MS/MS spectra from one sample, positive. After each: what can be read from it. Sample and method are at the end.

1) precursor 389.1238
285.0737:5% = C16H13O5+; 310.0810:6%; 313.0703:35% = C17H13O6+; 314.0753:7%
327.0855:6% = C18H15O6+; 328.0952:18%; 329.0987:6%; 331.0813:100% = C17H15O7+
332.0863:17%; 341.0668:18%; 343.0829:4%; 355.0816:9%
356.0893:63% = C19H16O7+•; 357.0923:17%; 359.0757:21% = C18H15O8+; 373.0918:10% = C19H17O8+
374.0981:32% = C19H18O8+•; 375.1046:6%; 389.1239:99% = precursor
What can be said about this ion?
Tentative: Artemetin (C20H20O8, [M+H]+), COc1ccc(-c2oc3cc(OC)c(OC)c(O)c3c(=O)c2OC)cc1OC, or a close isomer. Observed at 350 s.

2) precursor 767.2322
365.0640:10% = C20H13O7+; 380.0868:13%; 395.1107:100% = C22H19O7+; 396.1144:23%
Identity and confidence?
Composition C40H40NaO14+; not identified further. Likely class: Flavonoids. Confidence 1.00. Observed at 364 s.

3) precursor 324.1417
79.0542:5% = C6H7+; 81.0698:39% = C6H9+; 82.0730:4%; 87.0433:11% = C4H7O2+
95.0846:10% = C7H11+; 115.0385:43% = C5H7O3+; 123.1165:100% = C9H15+; 124.1190:13%
155.0315:98% = C5H8NaO4+; 156.0334:5%; 277.1402:64%; 278.1490:9%
279.1206:16%; 324.1421:6% = precursor
Annotation?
C14H23NNaO6+; most likely C14H23NO6 as [M+Na]+. No structure assigned. Likely class: Fatty Acyls. Confidence 0.96. Observed at 380 s.

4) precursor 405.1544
183.0278:9% = C8H7O5+; 191.0712:6%; 211.0241:23%; 226.0464:30% = C10H10O6+•
227.0479:4%; 229.0333:6% = C9H9O7+; 241.0700:100% = C11H13O6+; 242.0729:12%
Annotation?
C21H25O8+; most likely C21H24O8 as [M+H]+. No structure assigned. Confidence 0.98. Observed at 386 s.
Candidates for C21H24O8 [M+H]+, with the chance of each: Citromitin, COc1ccc(C2CC(=O)c3c(OC)c(OC)c(OC)c(OC)c3O2)cc1OC: 0.24; COc1c(C)cc(C2CC(=O)c3c(OC)c(OC)c(OC)c(OC)c3O2)cc1O: 0.05; COc1ccc(C=CC(=O)c2c(O)c(OC)c(OC)c(OC)c2OC)cc1OC: 0.05; not listed: 0.66

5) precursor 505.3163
79.0535:17% = C6H7+; 91.0531:24% = C7H7+; 93.0699:36% = C7H9+; 95.0485:15% = C6H7O+
105.0691:26% = C8H9+; 107.0846:22% = C8H11+; 119.0843:27% = C9H11+; 129.0714:21%
133.1016:23% = C10H13+; 143.0850:17% = C11H11+; 145.1007:29% = C11H13+; 147.1166:100% = C11H15+
148.1205:15%; 161.1319:51% = C12H17+; 171.1170:73% = C13H15+; 189.1284:34%
207.1374:74% = C13H19O2+; 208.1411:15%; 281.1754:96%; 282.1794:27%
487.3074:76%; 488.3094:20%
Identity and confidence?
Composition C29H45O7+; not identified further. Confidence 0.96. Observed at 455 s.

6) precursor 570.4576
89.0588:35% = C4H9O2+; 133.0847:100% = C6H13O3+; 134.0882:6%; 177.1123:37% = C8H17O4+
178.1164:7%; 200.2395:9%; 214.2539:15%; 221.1367:11% = C10H21O5+
283.1767:6%; 371.2254:46% = C16H35O9+; 372.2293:14%
Which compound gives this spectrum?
C29H64NO9+; most likely C29H60O9 as [M+NH4]+. No structure assigned. Confidence 0.93. Observed at 487 s.
Candidates for C29H60O9 [M+NH4]+, with the chance of each: CCCCCCCCCCCC(C)OCCOCCOCCOCCOCCOCCOCCOCCO: 0.26; CCCCCCCCCCCCCOCCOCCOCCOCCOCCOCCOCCOCCO: 0.14; CCCCCCCCCCC(CC)OCCOCCOCCOCCOCCOCCOCCOCCO (in silico): 0.04; CCCCCCC(CCCCCC)OCCOCCOCCOCCOCCOCCOCCOCCO (in silico): 0.03; not listed: 0.53

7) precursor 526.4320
89.0586:48%; 133.0853:100%; 134.0885:10%; 177.1113:36%
200.2401:9%; 214.2522:9% = C14H32N+; 221.1407:8%; 283.1738:8% = C12H27O7+
327.2013:82% = C14H31O8+; 328.2025:9%; 337.2011:21%; 338.2099:8%
479.2474:7%; 523.2638:15%; 524.2756:8%
Identity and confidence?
C27H60NO8+; most likely C27H56O8 as [M+NH4]+. No structure assigned. Confidence 0.95. Observed at 487 s.
Candidates for C27H56O8 [M+NH4]+, with the chance of each: CCCCCCCCCCCCCOCCOCCOCCOCCOCCOCCOCCO: 0.19; CCCCCCCCCCCC(C)OCCOCCOCCOCCOCCOCCOCCO (in silico): 0.10; not listed: 0.71

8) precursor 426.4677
58.0679:5%; 212.2367:91% = C14H30N+; 213.2427:16%; 214.2529:6% = C14H32N+
240.2685:100% = C16H34N+; 241.2712:14%; 242.2837:5% = C16H36N+; 426.4683:4%
Identity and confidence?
Composition C28H60NO+; not identified further. Confidence 0.99. Observed at 493 s.

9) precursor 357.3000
81.0685:26%; 83.0846:30% = C6H11+; 93.0697:32% = C7H9+; 95.0852:50% = C7H11+
97.0643:13% = C6H9O+; 97.1007:38% = C7H13+; 107.0845:40% = C8H11+; 109.1006:43% = C8H13+
111.0801:12% = C7H11O+; 111.1171:15% = C8H15+; 121.1002:95% = C9H13+; 123.1160:19% = C9H15+
125.0967:13%; 135.1173:100% = C10H15+; 139.1108:12% = C9H15O+; 149.1313:53% = C11H17+
151.1462:16%; 163.1459:13%; 165.1620:15%; 247.2416:75% = C18H31+
265.2534:86%; 339.2903:46%
Identity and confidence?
MG 18:1, C21H40O4, [M+H]+ (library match). Observed at 517 s.

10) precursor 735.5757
184.0726:19% = C9H12O4+•; 379.2827:100% = C23H39O4+; 380.2845:25%; 381.2881:5%
Which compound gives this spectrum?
Composition C42H80NaO8+; not identified further. Confidence 0.95. Observed at 519 s.

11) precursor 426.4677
58.0672:8%; 212.2366:95% = C14H30N+; 213.2404:18%; 240.2684:100% = C16H34N+
241.2704:15%; 424.4877:11%; 426.4669:7% = precursor
What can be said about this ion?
Composition C28H60NO+; not identified further. Confidence 0.99. Observed at 524 s.

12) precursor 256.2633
58.0669:4%; 70.0650:3% = C4H8N+; 83.0883:4%; 84.0812:13% = C5H10N+
98.0956:7% = C6H12N+; 214.2509:3%; 238.2517:14% = C16H32N+; 239.2553:3%
240.2687:10%; 256.2630:100% = precursor
Which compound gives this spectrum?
C16H34NO+; most likely C16H33NO as [M+H]+. No structure assigned. Confidence 0.93. Observed at 555 s.

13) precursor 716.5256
184.0726:44% = C5H15NO4P+; 200.2384:8%; 239.2361:6% = C16H31O+; 306.2751:9%
313.2722:9% = C19H37O3+; 337.2723:6% = C21H37O3+; 339.2906:5%; 575.4214:7%
575.5019:100% = C37H67O4+; 576.5061:41%; 577.5184:45% = C37H69O4+; 578.5258:12%
Identity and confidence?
Composition C39H75NO8P+; not identified further. Confidence 1.00. Observed at 572 s.

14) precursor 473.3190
214.2525:4%; 249.0673:22% = C13H14O3P+; 305.1294:71% = C17H22O3P+; 306.1324:16%
361.1930:100% = C21H30O3P+; 362.1974:32%; 417.2568:28%; 418.2569:8%
473.3182:6% = precursor
Identity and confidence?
C29H46O3P+; most likely C29H45O3P as [M+H]+. No structure assigned. Confidence 0.94. Observed at 588 s.
Candidates for C29H45O3P [M+H]+, with the chance of each: CC(C)(C)c1ccc(OP(C)(=O)Oc2ccc(C(C)(C)C)cc2C(C)(C)C)c(C(C)(C)C)c1: 0.25; bis(2,4-ditert-butylphenyl) methyl phosphite, COP(Oc1ccc(C(C)(C)C)cc1C(C)(C)C)Oc1ccc(C(C)(C)C)cc1C(C)(C)C: 0.14; Cc1cc(C(C)(C)C)c(OP(O)Oc2ccc(C(C)(C)C)cc2C(C)(C)C)c(C(C)(C)C)c1: 0.11; not listed: 0.50

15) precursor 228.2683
58.0687:4%; 71.0859:2% = C5H11+; 212.2369:11% = C14H30N+; 213.2411:1%
228.2681:100% = precursor
Best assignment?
Composition C15H34N+; not identified further. Confidence 0.99. Observed at 597 s.

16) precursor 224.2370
81.0701:10% = C6H9+; 95.0848:5% = C7H11+; 96.0825:5%; 98.0963:100% = C6H12N+
99.0953:7%; 132.9585:14%; 155.9771:5%; 224.2367:30% = precursor
Annotation?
Composition C15H30N+; not identified further. Confidence 0.99. Observed at 656 s.

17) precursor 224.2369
81.0702:5% = C6H9+; 96.0808:5% = C6H10N+; 98.0959:100% = C6H12N+; 99.0986:8%
116.9721:6%; 117.9810:6%; 224.2357:19% = precursor
Best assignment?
Composition C15H30N+; not identified further. Confidence 0.99. Observed at 780 s.

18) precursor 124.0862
62.9292:6%; 81.0476:5%; 83.0598:30% = C4H7N2+; 107.0602:14% = C6H7N2+
108.0586:5%; 109.0733:7%; 124.0861:100% = precursor
Annotation?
Composition C6H10N3+; not identified further. Confidence 1.00. Observed at 790 s.

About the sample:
Source given for the study: food metagenome
Mass spectrometer: maXis
Study design: Untargeted LC-MS/MS metabolomics of non-fermented liquid foods and beverages such as sauces, juices, milks and sodas, from the Global FoodOmics project. Samples are ethanol extracts of diverse food items, with blanks and a standard mix as controls.
Method: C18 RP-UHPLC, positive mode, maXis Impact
Extract: ethanol
Dataset: GFOP - Food - Plate8 normalLQ
